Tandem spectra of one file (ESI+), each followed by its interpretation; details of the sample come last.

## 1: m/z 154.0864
154.087 100 precursor
126.092 76 C7H12NO+ (CO lost)
84.081 67 C5H10N+ (C3H2O2 lost)
136.077 55 C8H10NO+ (H2O lost)
86.096 51
122.097 21
138.055 21 C7H8NO2+ (CH4 lost)
112.076 21 C6H10NO+ (C2H2O lost)
109.076 20
70.065 19 C4H8N+ (C4H4O2 lost)
110.060 17 C6H8NO+ (C2H4O lost)
109.065 16 C7H9O+ (CH3NO lost)
96.044 14 C5H6NO+ (C3H6O lost)
82.065 13 C5H8N+ (C3H4O2 lost)
ID: The ion is C8H12NO2+. Elutes at 0.8 min.

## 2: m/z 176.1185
176.119 100 precursor
109.076 11 C6H9N2+ (C4H5N lost)
159.092 5 C10H11N2+ (NH3 lost)
95.060 5 C5H7N2+ (C5H7N lost)
136.076 3
149.107 3 C9H13N2+ (HCN lost)
147.055 2
141.054 2
134.097 2 C9H12N+ (CH2N2 lost)
158.096 2
59.016 2
ID: The ion is C10H14N3+. Elutes at 0.8 min.

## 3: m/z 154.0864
86.097 100
138.092 39
138.055 27 C7H8NO2+ (CH4 lost)
128.118 22
139.087 22
114.092 14
137.108 13
113.071 13
70.065 12 C4H8N+ (C4H4O2 lost)
110.060 12 C6H8NO+ (C2H4O lost)
112.076 11 C6H10NO+ (C2H2O lost)
84.081 10 C5H10N+ (C3H2O2 lost)
81.034 10 C5H5O+ (C3H7NO lost)
96.081 10 C6H10N+ (C2H2O2 lost)
ID: The ion is C8H12NO2+. Elutes at 0.8 min.

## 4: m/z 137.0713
137.071 100 precursor
109.076 21 C6H9N2+ (CO lost)
105.070 17
94.065 4 C6H8N+ (HNCO lost)
110.060 4 C6H8NO+ (HCN lost)
95.060 4 C5H7N2+ (C2H2O lost)
82.065 2 C5H8N+ (C2HNO lost)
96.081 1
80.050 1 C5H6N+ (C2H3NO lost)
78.961 1
ID: The ion is C7H9N2O+. Elutes at 0.8 min.

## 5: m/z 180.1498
180.150 100 precursor
111.092 62 C6H11N2+ (C4H7N lost)
70.066 10 C4H8N+
94.065 2
112.095 1
163.123 1
136.076 1
162.055 1
135.092 1
162.092 1
105.034 1
163.086 1
99.092 1
153.103 1
ID: The ion is C10H18N3+. Elutes at 0.8 min.

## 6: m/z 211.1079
193.098 100 C10H13N2O2+ (H2O lost)
211.108 87 precursor
70.066 82 C4H8N+
149.060 62 C9H9O2+ (CH6N2O lost)
165.102 53 C9H13N2O+ (CH2O2 lost)
193.134 38
181.134 34
105.034 32 C7H5O+
151.087 28 C8H11N2O+ (C2H4O2 lost)
185.093 27 C8H13N2O3+ (C2H2 lost)
109.076 24 C6H9N2+
166.087 21 C9H12NO2+ (CH3NO lost)
167.082 16 C8H11N2O2+ (C2H4O lost)
72.081 15 C4H10N+
ID: Ion C10H15N2O3+, likely [M+H]+ of C10H14N2O3; structure open. Elutes at 0.8 min.

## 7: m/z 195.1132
195.113 100 precursor
70.065 40 C4H8N+
98.060 9 C5H8NO+ (C5H7NO lost)
149.108 3 C9H13N2+ (CH2O2 lost)
71.069 2
178.086 2 C10H12NO2+ (NH3 lost)
177.102 2
179.118 1
150.091 1
134.097 1
151.087 1
178.123 1
99.063 1
151.123 1
ID: The ion is C10H15N2O2+. Elutes at 0.9 min.

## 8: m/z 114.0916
58.029 100 C2H4NO+ (C4H8 lost)
114.092 73 precursor
57.070 25 C4H9+ (C2H3NO lost)
72.937 23
72.045 21 C3H6NO+ (C3H6 lost)
55.055 13 C4H7+ (C2H5NO lost)
72.081 12 C4H10N+ (C2H2O lost)
70.065 9 C4H8N+ (C2H4O lost)
68.050 7 C4H6N+ (C2H6O lost)
90.948 6
96.081 6 C6H10N+ (H2O lost)
97.065 5 C6H9O+ (NH3 lost)
69.070 5 C5H9+ (CH3NO lost)
58.066 5 C3H8N+ (C3H4O lost)
ID: The ion is C6H12NO+. Elutes at 0.9 min.

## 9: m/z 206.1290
206.130 100 precursor
189.102 33 C11H13N2O+ (NH3 lost)
70.066 27 C4H8N+
178.135 11 C10H16N3+ (CO lost)
109.076 8 C6H9N2+ (C5H7NO lost)
188.107 8
84.081 7 C5H10N+
187.088 7
161.108 7 C10H13N2+ (CH3NO lost)
179.155 7
137.072 7 C7H9N2O+ (C4H7N lost)
164.118 6 C9H14N3+ (C2H2O lost)
96.081 6 C6H10N+
121.077 6 C7H9N2+ (C4H7NO lost)
ID: Best ion formula, uncertain: C11H16N3O+. Elutes at 0.9 min.

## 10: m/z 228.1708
183.113 100 C9H15N2O2+ (C2H7N lost)
70.066 47 C4H8N+
86.097 42 C5H12N+
115.087 34 C5H11N2O+
72.081 21 C4H10N+
126.092 19 C7H12NO+
183.149 16 C10H19N2O+ (CH3NO lost)
154.087 16 C8H12NO2+ (C3H10N2 lost)
116.071 15 C5H10NO2+
84.045 14 C4H6NO+
129.102 13 C6H13N2O+ (C5H9NO lost)
108.045 13 C6H6NO+
84.081 12 C5H10N+
98.060 8 C5H8NO+
ID: Best ion formula, uncertain: C11H22N3O2+. Elutes at 0.9 min.

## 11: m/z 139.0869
139.087 100 precursor
112.076 8 C6H10NO+ (HCN lost)
94.065 7 C6H8N+ (CH3NO lost)
111.092 4 C6H11N2+ (CO lost)
82.065 4 C5H8N+ (C2H3NO lost)
70.065 3 C4H8N+ (C3H3NO lost)
122.060 3 C7H8NO+ (NH3 lost)
84.081 3 C5H10N+ (C2HNO lost)
84.056 2
98.060 2 C5H8NO+ (C2H3N lost)
97.076 2 C5H9N2+ (C2H2O lost)
80.050 1 C5H6N+ (C2H5NO lost)
56.050 1 C3H6N+ (C4H5NO lost)
111.969 1
ID: The ion is C7H11N2O+. Elutes at 0.9 min.

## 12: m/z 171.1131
84.081 100 C5H10N+ (C3H5NO2 lost)
154.087 97 C8H12NO2+ (NH3 lost)
126.092 85 C7H12NO+ (CH3NO lost)
154.123 77
70.066 49 C4H8N+
100.076 30 C5H10NO+ (C3H5NO lost)
111.081 28 C7H11O+ (CH4N2O lost)
112.076 25 C6H10NO+ (C2H5NO lost)
152.071 24
125.096 19
113.071 17 C5H9N2O+ (C3H6O lost)
72.081 16 C4H10N+ (C4H5NO2 lost)
124.076 13 C7H10NO+ (CH5NO lost)
171.113 13 precursor
ID: The ion is C8H15N2O2+. Elutes at 0.9 min.

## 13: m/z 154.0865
84.081 100 C5H10N+ (C3H2O2 lost)
126.092 40 C7H12NO+ (CO lost)
154.087 39 precursor
136.076 30 C8H10NO+ (H2O lost)
70.065 9 C4H8N+ (C4H4O2 lost)
100.076 8 C5H10NO+ (C3H2O lost)
110.061 8 C6H8NO+ (C2H4O lost)
108.081 7 C7H10N+ (CH2O2 lost)
85.076 6
68.050 6 C4H6N+ (C4H6O2 lost)
109.076 6
98.060 5 C5H8NO+ (C3H4O lost)
79.940 5
111.081 5 C7H11O+ (HNCO lost)
ID: The ion is C8H12NO2+. Elutes at 0.9 min.

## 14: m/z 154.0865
86.097 100
114.092 33
138.092 31
112.076 27 C6H10NO+ (C2H2O lost)
98.060 22 C5H8NO+ (C3H4O lost)
128.118 21
84.081 12 C5H10N+ (C3H2O2 lost)
138.055 12 C7H8NO2+ (CH4 lost)
110.096 9 C7H12N+ (CO2 lost)
70.066 8 C4H8N+ (C4H4O2 lost)
86.060 8 C4H8NO+ (C4H4O lost)
114.055 8 C5H8NO2+ (C3H4 lost)
110.060 8 C6H8NO+ (C2H4O lost)
97.065 8 C6H9O+ (C2H3NO lost)
ID: The ion is C8H12NO2+. Elutes at 0.9 min.

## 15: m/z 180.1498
180.150 100 precursor
111.092 62 C6H11N2+ (C4H7N lost)
70.066 11 C4H8N+
84.044 3
52.950 2
ID: The ion is C10H18N3+. Elutes at 0.9 min.

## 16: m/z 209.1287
209.128 100 precursor
192.102 80 C11H14NO2+ (NH3 lost)
191.118 43 C11H15N2O+ (H2O lost)
70.066 41 C4H8N+
167.118 28 C9H15N2O+ (C2H2O lost)
174.092 25 C11H12NO+ (H2O + NH3 lost)
193.098 17 C10H13N2O2+ (CH4 lost)
163.086 17 C9H11N2O+ (C2H6O lost)
191.082 16
149.108 15 C9H13N2+ (C2H4O2 lost)
110.060 15 C6H8NO+ (C5H9NO lost)
132.081 13 C9H10N+ (C2H7NO2 lost)
164.071 13 C9H10NO2+ (C2H7N lost)
150.091 13 C9H12NO+ (C2H5NO lost)
ID: The ion is C11H17N2O2+. Elutes at 0.9 min.

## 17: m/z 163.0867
163.087 100 precursor
105.034 33 C7H5O+ (C2H6N2 lost)
146.060 24 C9H8NO+ (NH3 lost)
135.092 6 C8H11N2+ (CO lost)
105.045 4 C6H5N2+ (C3H6O lost)
91.054 4 C7H7+ (C2H4N2O lost)
154.959 3
121.857 3
94.065 3 C6H8N+ (C3H3NO lost)
91.876 2
118.963 2
ID: The ion is C9H11N2O+. Elutes at 0.9 min.

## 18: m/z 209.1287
167.118 100 C9H15N2O+ (C2H2O lost)
149.060 71 C9H9O2+ (C2H8N2 lost)
209.128 66 precursor
192.101 65 C11H14NO2+ (NH3 lost)
70.066 63 C4H8N+
193.097 56 C10H13N2O2+ (CH4 lost)
165.103 37 C9H13N2O+ (C2H4O lost)
150.092 35 C9H12NO+ (C2H5NO lost)
114.055 32 C5H8NO2+ (C6H9N lost)
105.034 30 C7H5O+
151.086 30 C8H11N2O+ (C3H6O lost)
193.134 28
179.118 22 C10H15N2O+ (CH2O lost)
84.081 19 C5H10N+
ID: The ion is C11H17N2O2+. Elutes at 0.9 min.

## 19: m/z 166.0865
107.049 100 C7H7O+ (C2H5NO lost)
84.960 60
166.086 51 precursor
148.076 25 C9H10NO+ (H2O lost)
120.081 15 C8H10N+ (CH2O2 lost)
108.045 11 C6H6NO+ (C3H6O lost)
138.092 10 C8H12NO+ (CO lost)
121.065 7 C8H9O+ (CH3NO lost)
134.096 7
70.065 6 C4H8N+ (C5H4O2 lost)
149.071 6
123.092 6
122.097 6 C8H12N+ (CO2 lost)
125.071 5
ID: The ion is C9H12NO2+. Elutes at 1.0 min.

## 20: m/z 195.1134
195.113 100 precursor
149.108 33 C9H13N2+ (CH2O2 lost)
177.102 31 C10H13N2O+ (H2O lost)
70.066 24 C4H8N+
177.139 22
150.092 21 C9H12NO+ (CH3NO lost)
178.123 21
151.086 17 C8H11N2O+ (C2H4O lost)
178.086 15 C10H12NO2+ (NH3 lost)
177.065 13
136.076 12 C8H10NO+ (C2H5NO lost)
176.107 11
125.107 10 C7H13N2+ (C3H2O2 lost)
135.091 9 C8H11N2+ (C2H4O2 lost)
ID: The ion is C10H15N2O2+. Elutes at 1.0 min.
Structure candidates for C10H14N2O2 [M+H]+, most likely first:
0.18 O=C1C2CCCN2C(=O)C2CCCN12
0.07 Laccarin, CC(O)=C1C(O)=NC2C1=NCCC2C
0.75 none of these

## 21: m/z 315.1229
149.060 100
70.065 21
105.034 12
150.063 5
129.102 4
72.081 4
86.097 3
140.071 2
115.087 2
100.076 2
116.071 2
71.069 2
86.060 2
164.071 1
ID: Unknown. Elutes at 1.0 min.

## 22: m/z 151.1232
99.092 100 C5H11N2+ (C4H4 lost)
84.081 88 C5H10N+ (C4H5N lost)
111.092 80 C6H11N2+ (C3H4 lost)
94.065 80 C6H8N+ (C3H7N lost)
126.091 80
136.076 61
111.081 60
58.066 58 C3H8N+ (C6H7N lost)
140.035 55
110.060 44
134.060 42
130.017 39
70.065 38 C4H8N+ (C5H7N lost)
111.055 38
ID: The ion is C9H15N2+. Elutes at 1.0 min.

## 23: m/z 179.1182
179.118 100 precursor
111.092 11 C6H11N2+ (C4H4O lost)
160.076 3
152.071 3
70.065 3 C4H8N+
105.034 2 C7H5O+ (C3H10N2 lost)
82.065 2 C5H8N+ (C5H7NO lost)
161.108 1 C10H13N2+ (H2O lost)
151.123 1 C9H15N2+ (CO lost)
161.070 1
162.091 1 C10H12NO+ (NH3 lost)
134.097 1 C9H12N+ (CH3NO lost)
136.076 1 C8H10NO+ (C2H5N lost)
137.071 1 C7H9N2O+ (C3H6 lost)
ID: The ion is C10H15N2O+. May be an in-source fragment. Elutes at 1.0 min.

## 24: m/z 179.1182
111.092 100 C6H11N2+ (C4H4O lost)
70.065 28 C4H8N+
136.077 16 C8H10NO+ (C2H5N lost)
163.087 16 C9H11N2O+ (CH4 lost)
164.070 14
112.095 11
164.107 10
163.123 10
153.103 9 C8H13N2O+ (C2H2 lost)
84.044 9 C4H6NO+ (C6H9N lost)
94.065 7 C6H8N+ (C4H7NO lost)
105.034 7 C7H5O+ (C3H10N2 lost)
122.060 7 C7H8NO+ (C3H7N lost)
135.092 7 C8H11N2+ (C2H4O lost)
ID: The ion is C10H15N2O+. May be an in-source fragment. Elutes at 1.0 min.

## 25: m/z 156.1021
138.092 100 C8H12NO+ (H2O lost)
156.102 73 precursor
110.060 28 C6H8NO+ (C2H6O lost)
124.076 23 C7H10NO+ (CH4O lost)
114.092 19 C6H12NO+ (C2H2O lost)
86.097 18 C5H12N+ (C3H2O2 lost)
125.071 9
70.066 9 C4H8N+ (C4H6O2 lost)
96.081 8 C6H10N+ (C2H4O2 lost)
112.076 8 C6H10NO+ (C2H4O lost)
72.081 7 C4H10N+ (C4H4O2 lost)
98.060 7 C5H8NO+ (C3H6O lost)
88.076 6 C4H10NO+ (C4H4O lost)
69.034 6 C4H5O+ (C4H9NO lost)
ID: Ion C8H14NO2+, likely [M+H]+ of C8H13NO2; structure open. Elutes at 1.0 min.

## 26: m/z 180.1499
180.150 100 precursor
111.092 69 C6H11N2+ (C4H7N lost)
70.066 45 C4H8N+
153.102 17
163.087 13
135.092 9 C8H11N2+ (C2H7N lost)
163.123 8 C10H15N2+ (NH3 lost)
84.045 8
105.034 7
164.071 6
112.040 6
162.091 5
55.018 4
125.108 4 C7H13N2+ (C3H5N lost)
ID: The ion is C10H18N3+. Elutes at 1.0 min.

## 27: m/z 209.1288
209.129 100 precursor
191.118 41 C11H15N2O+ (H2O lost)
191.082 30
165.102 15 C9H13N2O+ (C2H4O lost)
70.065 12 C4H8N+
193.097 11 C10H13N2O2+ (CH4 lost)
193.134 10
164.071 10 C9H10NO2+ (C2H7N lost)
177.103 9 C10H13N2O+ (CH4O lost)
149.071 9 C8H9N2O+ (C3H8O lost)
163.123 8 C10H15N2+ (CH2O2 lost)
192.102 8 C11H14NO2+ (NH3 lost)
84.081 8 C5H10N+
163.087 8 C9H11N2O+ (C2H6O lost)
ID: The ion is C11H17N2O2+. Elutes at 1.0 min.

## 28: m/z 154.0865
84.081 100 C5H10N+ (C3H2O2 lost)
154.087 92 precursor
99.092 45
70.066 37 C4H8N+ (C4H4O2 lost)
126.092 24 C7H12NO+ (CO lost)
100.076 24 C5H10NO+ (C3H2O lost)
112.076 19 C6H10NO+ (C2H2O lost)
136.076 18 C8H10NO+ (H2O lost)
94.029 15 C5H4NO+ (C3H8O lost)
55.018 15 C3H3O+ (C5H9NO lost)
111.092 11
94.065 10 C6H8N+ (C2H4O2 lost)
127.087 9
109.077 7
ID: The ion is C8H12NO2+. Elutes at 1.0 min.

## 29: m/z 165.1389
134.097 100 C9H12N+ (CH5N lost)
165.139 54 precursor
107.049 43
70.065 36 C4H8N+ (C6H9N lost)
94.065 35 C6H8N+ (C4H9N lost)
108.081 33 C7H10N+ (C3H7N lost)
148.112 32 C10H14N+ (NH3 lost)
72.081 18 C4H10N+ (C6H7N lost)
148.076 17
138.092 16
147.055 15
96.081 14 C6H10N+ (C4H7N lost)
84.081 11 C5H10N+ (C5H7N lost)
122.097 11 C8H12N+ (C2H5N lost)
ID: The ion is C10H17N2+. Elutes at 1.0 min.
Structure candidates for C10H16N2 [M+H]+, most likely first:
0.10 1-methyl-2-(1-methylpyrrolidin-2-yl)pyrrole, CN1CCCC1c1cccn1C
0.90 none of these

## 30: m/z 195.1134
195.113 100 precursor
149.108 80 C9H13N2+ (CH2O2 lost)
94.029 77 C5H4NO+
151.087 76 C8H11N2O+ (C2H4O lost)
70.066 64 C4H8N+
151.050 63 C7H7N2O2+ (C3H8 lost)
125.071 53 C6H9N2O+ (C4H6O lost)
179.118 52
177.103 51 C10H13N2O+ (H2O lost)
179.082 40 C9H11N2O2+ (CH4 lost)
178.086 33 C10H12NO2+ (NH3 lost)
137.071 30 C7H9N2O+ (C3H6O lost)
103.087 29 C4H11N2O+ (C6H4O lost)
136.076 28 C8H10NO+ (C2H5NO lost)
ID: Ion C10H15N2O2+, likely [M+H]+ of C10H14N2O2; structure open. Elutes at 1.0 min.

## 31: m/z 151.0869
151.087 100 precursor
94.029 5 C5H4NO+ (C3H7N lost)
124.076 3 C7H10NO+ (HCN lost)
82.065 2 C5H8N+ (C3H3NO lost)
134.060 2 C8H8NO+ (NH3 lost)
99.092 1
123.092 1 C7H11N2+ (CO lost)
141.066 1
110.060 1 C6H8NO+ (C2H3N lost)
128.019 1
106.065 1 C7H8N+ (CH3NO lost)
133.076 1 C8H9N2+ (H2O lost)
58.066 1 C3H8N+ (C5H3NO lost)
59.073 1
ID: The ion is C8H11N2O+. Elutes at 1.1 min.

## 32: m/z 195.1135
195.113 100 precursor
149.108 48 C9H13N2+ (CH2O2 lost)
177.102 33 C10H13N2O+ (H2O lost)
94.029 22 C5H4NO+
136.076 20 C8H10NO+ (C2H5NO lost)
177.139 18
150.091 17 C9H12NO+ (CH3NO lost)
151.087 16 C8H11N2O+ (C2H4O lost)
178.085 15
84.081 15 C5H10N+
70.066 15 C4H8N+
167.119 14 C9H15N2O+ (CO lost)
151.050 14 C7H7N2O2+ (C3H8 lost)
72.081 9 C4H10N+
ID: The ion is C10H15N2O2+. Elutes at 1.1 min.

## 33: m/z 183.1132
72.081 100 C4H10N+
113.964 87
165.103 71 C9H13N2O+ (H2O lost)
69.034 64 C4H5O+
183.113 40 precursor
70.066 34 C4H8N+
137.108 31 C8H13N2+ (CH2O2 lost)
141.959 29
115.087 25 C5H11N2O+ (C4H4O lost)
138.092 21 C8H12NO+ (CH3NO lost)
166.087 14 C9H12NO2+ (NH3 lost)
112.076 13 C6H10NO+ (C3H5NO lost)
137.071 12 C7H9N2O+ (C2H6O lost)
141.103 11 C7H13N2O+ (C2H2O lost)
ID: The ion is C9H15N2O2+. Elutes at 1.1 min.

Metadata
Organism or sample type: Homo sapiens
MS platform: Q Exactive
Study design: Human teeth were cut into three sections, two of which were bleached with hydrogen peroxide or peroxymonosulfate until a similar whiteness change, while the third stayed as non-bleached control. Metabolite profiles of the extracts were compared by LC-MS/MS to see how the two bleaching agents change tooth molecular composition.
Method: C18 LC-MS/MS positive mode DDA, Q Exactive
Material: tooth crown (enamel and dentin)
Treatment: hydrogen peroxide bleaching
Dataset: phase 3 300 human teeth samples
